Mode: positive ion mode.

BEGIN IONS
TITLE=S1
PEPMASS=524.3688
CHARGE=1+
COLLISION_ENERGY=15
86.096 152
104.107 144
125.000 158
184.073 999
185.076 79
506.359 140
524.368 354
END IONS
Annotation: Lipid: LPC 18:0 (C26H54NO7P, [M+H]+). Branching and the place of the chain on the backbone are not determined. RT = 9.5 min.
Annotated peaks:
- m/z 86.096 C5H12N+
- m/z 104.107 C5H14NO+
- m/z 125.000 C2H6O4P+
- m/z 184.073 C5H15NO4P+
- m/z 524.368 C26H55NO7P+ (precursor)

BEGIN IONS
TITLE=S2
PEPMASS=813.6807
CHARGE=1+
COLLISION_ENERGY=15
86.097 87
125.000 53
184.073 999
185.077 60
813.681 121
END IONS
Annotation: Fragments are those of a sphingomyelin. Mass fits SM 42:2;O2, C47H93N2O6P, as [M+H]+. RT = 9.5 min.
Annotated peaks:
- m/z 86.097 C5H12N+
- m/z 125.000 C2H6O4P+
- m/z 184.073 C5H15NO4P+
- m/z 813.681 C47H94N2O6P+ (precursor)

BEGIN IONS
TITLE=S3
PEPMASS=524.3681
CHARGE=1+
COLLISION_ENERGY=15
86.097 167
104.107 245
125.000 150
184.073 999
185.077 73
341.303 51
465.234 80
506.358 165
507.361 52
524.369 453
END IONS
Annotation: Lipid: LPC 18:0 (C26H54NO7P, [M+H]+). RT = 9.6 min.
Annotated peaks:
- m/z 86.097 C5H12N+
- m/z 104.107 C5H14NO+
- m/z 125.000 C2H6O4P+
- m/z 184.073 C5H15NO4P+
- m/z 524.369 C26H55NO7P+ (precursor)

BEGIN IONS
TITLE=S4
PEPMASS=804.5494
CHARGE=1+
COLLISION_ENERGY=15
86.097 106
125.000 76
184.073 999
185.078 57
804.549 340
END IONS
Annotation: [M+H]+ of PC 38:7, C46H78NO8P (rule-based lipid annotation). RT = 11.5 min.
Annotated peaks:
- m/z 86.097 C5H12N+
- m/z 125.000 C2H6O4P+
- m/z 184.073 C5H15NO4P+
- m/z 804.549 C46H79NO8P+ (precursor)

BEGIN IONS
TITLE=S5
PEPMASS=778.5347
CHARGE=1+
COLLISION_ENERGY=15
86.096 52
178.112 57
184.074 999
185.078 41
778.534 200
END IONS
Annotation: PC 36:6, C44H76NO8P, [M+H]+; phosphatidylcholine by its class-specific fragments. RT = 11.6 min.
Annotated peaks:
- m/z 86.096 C5H12N+
- m/z 184.074 C5H15NO4P+
- m/z 778.534 C44H77NO8P+ (precursor)

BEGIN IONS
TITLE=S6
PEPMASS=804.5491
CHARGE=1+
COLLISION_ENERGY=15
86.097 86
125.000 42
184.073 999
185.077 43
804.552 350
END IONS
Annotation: Level 3: PC 38:7 | C46H78NO8P | [M+H]+. Only the total of carbons and double bonds is known. RT = 11.7 min.
Annotated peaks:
- m/z 86.097 C5H12N+
- m/z 125.000 C2H6O4P+
- m/z 184.073 C5H15NO4P+
- m/z 804.552 C46H79NO8P+ (precursor)

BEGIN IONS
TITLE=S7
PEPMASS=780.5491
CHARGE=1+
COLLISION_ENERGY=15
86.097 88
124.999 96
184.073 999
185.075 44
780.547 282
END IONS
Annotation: Lipid: PC 36:5 (C44H78NO8P, [M+H]+). Sum composition; the individual chains are not resolved. RT = 11.9 min.
Annotated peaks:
- m/z 86.097 C5H12N+
- m/z 124.999 C2H6O4P+
- m/z 184.073 C5H15NO4P+
- m/z 780.547 C44H79NO8P+ (precursor)

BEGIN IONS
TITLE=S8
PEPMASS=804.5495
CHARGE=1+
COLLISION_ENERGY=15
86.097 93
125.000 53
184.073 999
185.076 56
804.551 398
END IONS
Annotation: Level 3: PC 38:7 | C46H78NO8P | [M+H]+. RT = 12.0 min.
Annotated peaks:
- m/z 86.097 C5H12N+
- m/z 125.000 C2H6O4P+
- m/z 184.073 C5H15NO4P+
- m/z 804.551 C46H79NO8P+ (precursor)

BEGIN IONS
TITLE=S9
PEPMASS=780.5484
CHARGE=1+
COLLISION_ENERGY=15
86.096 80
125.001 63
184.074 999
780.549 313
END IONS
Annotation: Fragments are those of a phosphatidylcholine. Mass fits PC 36:5, C44H78NO8P, as [M+H]+. RT = 12.0 min.
Annotated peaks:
- m/z 86.096 C5H12N+
- m/z 184.074 C5H15NO4P+
- m/z 780.549 C44H79NO8P+ (precursor)

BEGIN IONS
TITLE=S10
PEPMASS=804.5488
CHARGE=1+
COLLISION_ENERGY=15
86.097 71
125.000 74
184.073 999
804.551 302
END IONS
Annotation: [M+H]+ of PC 38:7, C46H78NO8P (rule-based lipid annotation). RT = 12.1 min.
Annotated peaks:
- m/z 86.097 C5H12N+
- m/z 125.000 C2H6O4P+
- m/z 184.073 C5H15NO4P+
- m/z 804.551 C46H79NO8P+ (precursor)

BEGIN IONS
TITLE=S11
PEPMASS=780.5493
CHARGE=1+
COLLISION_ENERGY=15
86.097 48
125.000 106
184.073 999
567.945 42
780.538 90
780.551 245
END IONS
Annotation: Level 3: PC 36:5 | C44H78NO8P | [M+H]+. RT = 12.1 min.
Annotated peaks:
- m/z 86.097 C5H12N+
- m/z 125.000 C2H6O4P+
- m/z 184.073 C5H15NO4P+
- m/z 780.551 C44H79NO8P+ (precursor)

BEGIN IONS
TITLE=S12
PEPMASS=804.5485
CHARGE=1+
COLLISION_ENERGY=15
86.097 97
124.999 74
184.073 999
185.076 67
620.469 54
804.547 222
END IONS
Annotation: Lipid: PC 38:7 (C46H78NO8P, [M+H]+). RT = 12.2 min.
Annotated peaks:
- m/z 86.097 C5H12N+
- m/z 124.999 C2H6O4P+
- m/z 184.073 C5H15NO4P+
- m/z 620.469 C40H62NO4+
- m/z 804.547 C46H79NO8P+ (precursor)

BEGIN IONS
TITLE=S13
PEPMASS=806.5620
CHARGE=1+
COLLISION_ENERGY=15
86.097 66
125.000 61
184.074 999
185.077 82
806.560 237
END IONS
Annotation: [M+H]+ of PC 38:6, C46H80NO8P (rule-based lipid annotation). RT = 12.2 min.
Annotated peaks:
- m/z 86.097 C5H12N+
- m/z 125.000 C2H6O4P+
- m/z 184.074 C5H15NO4P+

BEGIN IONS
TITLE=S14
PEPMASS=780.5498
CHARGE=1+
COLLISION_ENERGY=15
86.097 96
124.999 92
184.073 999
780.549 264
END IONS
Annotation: C44H79NO8P+; most likely C44H78NO8P as [M+H]+. No structure assigned. Likely class: Glycerophospholipids. RT = 12.3 min.
Annotated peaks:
- m/z 86.097 C5H12N+
- m/z 124.999 C2H6O4P+
- m/z 184.073 C5H15NO4P+
- m/z 780.549 C44H79NO8P+ (precursor)

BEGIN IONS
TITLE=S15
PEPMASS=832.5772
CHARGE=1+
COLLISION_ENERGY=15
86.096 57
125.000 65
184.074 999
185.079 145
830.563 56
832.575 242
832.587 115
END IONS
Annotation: C48H83NO8P+; most likely C48H82NO8P as [M+H]+. No structure assigned. Likely class: Glycerophospholipids. RT = 12.3 min.
Annotated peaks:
- m/z 86.096 C5H12N+
- m/z 125.000 C2H6O4P+
- m/z 184.074 C5H15NO4P+
- m/z 832.587 C48H83NO8P+ (precursor)

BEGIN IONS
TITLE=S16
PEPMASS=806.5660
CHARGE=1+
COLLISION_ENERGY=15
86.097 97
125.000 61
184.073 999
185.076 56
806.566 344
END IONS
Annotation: [M+H]+ of PC 38:6, C46H80NO8P. RT = 12.4 min.
Annotated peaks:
- m/z 86.097 C5H12N+
- m/z 125.000 C2H6O4P+
- m/z 184.073 C5H15NO4P+
- m/z 806.566 C46H81NO8P+ (precursor)

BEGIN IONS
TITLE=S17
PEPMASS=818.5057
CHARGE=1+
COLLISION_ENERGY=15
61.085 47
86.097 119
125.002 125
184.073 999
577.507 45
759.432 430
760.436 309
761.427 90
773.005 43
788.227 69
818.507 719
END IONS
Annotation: [M+K]+ of PC 36:5, C44H78NO8P. This ion alone may not settle the call. RT = 12.4 min.
Annotated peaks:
- m/z 86.097 C5H12N+
- m/z 818.507 C44H78KNO8P+ (precursor)

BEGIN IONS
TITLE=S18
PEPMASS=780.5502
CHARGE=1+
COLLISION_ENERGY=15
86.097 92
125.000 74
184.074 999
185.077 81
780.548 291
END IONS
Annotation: [M+H]+ of PC 36:5, C44H78NO8P (rule-based lipid annotation). RT = 12.4 min.
Annotated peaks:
- m/z 86.097 C5H12N+
- m/z 125.000 C2H6O4P+
- m/z 184.074 C5H15NO4P+
- m/z 780.548 C44H79NO8P+ (precursor)

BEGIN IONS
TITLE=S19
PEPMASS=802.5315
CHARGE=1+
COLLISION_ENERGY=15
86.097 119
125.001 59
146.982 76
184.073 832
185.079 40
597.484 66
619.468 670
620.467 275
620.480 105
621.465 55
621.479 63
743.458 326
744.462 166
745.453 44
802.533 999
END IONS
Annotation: The ion is C44H78NNaO8P+. Likely class: Glycerophospholipids. RT = 12.4 min.
Annotated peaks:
- m/z 86.097 C5H12N+
- m/z 146.982 C2H5NaO4P+
- m/z 619.468 C32H69NaO7P+
- m/z 802.533 C44H78NNaO8P+ (precursor)

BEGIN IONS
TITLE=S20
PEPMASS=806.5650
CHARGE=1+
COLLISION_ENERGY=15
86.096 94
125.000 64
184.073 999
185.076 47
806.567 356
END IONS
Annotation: Lipid: PC 38:6 (C46H80NO8P, [M+H]+). Only the total of carbons and double bonds is known. RT = 12.5 min.
Annotated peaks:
- m/z 86.096 C5H12N+
- m/z 125.000 C2H6O4P+
- m/z 184.073 C5H15NO4P+
- m/z 806.567 C46H81NO8P+ (precursor)

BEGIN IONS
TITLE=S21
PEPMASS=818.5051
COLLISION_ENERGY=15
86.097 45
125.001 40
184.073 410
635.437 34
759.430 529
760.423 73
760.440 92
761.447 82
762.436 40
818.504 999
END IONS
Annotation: Unassigned. RT = 12.5 min

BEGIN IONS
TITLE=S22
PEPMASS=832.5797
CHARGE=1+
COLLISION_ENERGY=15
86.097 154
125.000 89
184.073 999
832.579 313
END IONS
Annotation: [M+H]+ of PC 40:7, C48H82NO8P (rule-based lipid annotation). RT = 12.5 min.
Annotated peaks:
- m/z 86.097 C5H12N+
- m/z 125.000 C2H6O4P+
- m/z 184.073 C5H15NO4P+
- m/z 832.579 C48H83NO8P+ (precursor)

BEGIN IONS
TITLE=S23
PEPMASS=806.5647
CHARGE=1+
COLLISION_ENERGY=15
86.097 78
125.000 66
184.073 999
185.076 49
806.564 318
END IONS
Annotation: [M+H]+ of PC 38:6, C46H80NO8P. RT = 12.6 min.
Annotated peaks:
- m/z 86.097 C5H12N+
- m/z 125.000 C2H6O4P+
- m/z 184.073 C5H15NO4P+
- m/z 806.564 C46H81NO8P+ (precursor)

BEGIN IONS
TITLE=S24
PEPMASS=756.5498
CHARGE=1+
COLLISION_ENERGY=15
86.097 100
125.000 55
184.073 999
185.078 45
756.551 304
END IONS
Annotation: Fragments are those of a phosphatidylcholine. Mass fits PC 34:3, C42H78NO8P, as [M+H]+. RT = 12.7 min.
Annotated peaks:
- m/z 86.097 C5H12N+
- m/z 125.000 C2H6O4P+
- m/z 184.073 C5H15NO4P+
- m/z 756.551 C42H79NO8P+ (precursor)

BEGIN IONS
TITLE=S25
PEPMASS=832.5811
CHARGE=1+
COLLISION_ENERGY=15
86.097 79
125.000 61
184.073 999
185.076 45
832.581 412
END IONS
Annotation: phosphatidylcholine; PC 40:7; C48H82NO8P; [M+H]+. Only the total of carbons and double bonds is known. RT = 12.8 min.
Annotated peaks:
- m/z 86.097 C5H12N+
- m/z 125.000 C2H6O4P+
- m/z 184.073 C5H15NO4P+
- m/z 832.581 C48H83NO8P+ (precursor)

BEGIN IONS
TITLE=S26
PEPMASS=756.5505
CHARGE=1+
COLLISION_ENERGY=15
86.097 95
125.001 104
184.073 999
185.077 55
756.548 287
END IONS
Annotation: Lipid: PC 34:3 (C42H78NO8P, [M+H]+). RT = 12.9 min.
Annotated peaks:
- m/z 86.097 C5H12N+
- m/z 125.001 C2H6O4P+
- m/z 184.073 C5H15NO4P+
- m/z 756.548 C42H79NO8P+ (precursor)

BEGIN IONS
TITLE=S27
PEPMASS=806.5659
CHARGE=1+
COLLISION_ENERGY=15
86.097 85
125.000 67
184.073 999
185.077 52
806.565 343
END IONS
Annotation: [M+H]+ of PC 38:6, C46H80NO8P. RT = 12.9 min.
Annotated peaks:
- m/z 86.097 C5H12N+
- m/z 125.000 C2H6O4P+
- m/z 184.073 C5H15NO4P+
- m/z 806.565 C46H81NO8P+ (precursor)

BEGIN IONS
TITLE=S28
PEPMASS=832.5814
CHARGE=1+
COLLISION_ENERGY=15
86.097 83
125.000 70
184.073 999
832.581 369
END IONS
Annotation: Level 3: PC 40:7 | C48H82NO8P | [M+H]+. RT = 12.9 min.
Annotated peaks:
- m/z 86.097 C5H12N+
- m/z 125.000 C2H6O4P+
- m/z 184.073 C5H15NO4P+
- m/z 832.581 C48H83NO8P+ (precursor)

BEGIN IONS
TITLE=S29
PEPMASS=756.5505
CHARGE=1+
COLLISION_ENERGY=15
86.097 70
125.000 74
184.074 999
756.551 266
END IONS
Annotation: [M+H]+ of PC 34:3, C42H78NO8P (rule-based lipid annotation). RT = 13.0 min.
Annotated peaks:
- m/z 86.097 C5H12N+
- m/z 125.000 C2H6O4P+
- m/z 184.074 C5H15NO4P+
- m/z 756.551 C42H79NO8P+ (precursor)

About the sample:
MS platform: Waters SYNAPT G2-S
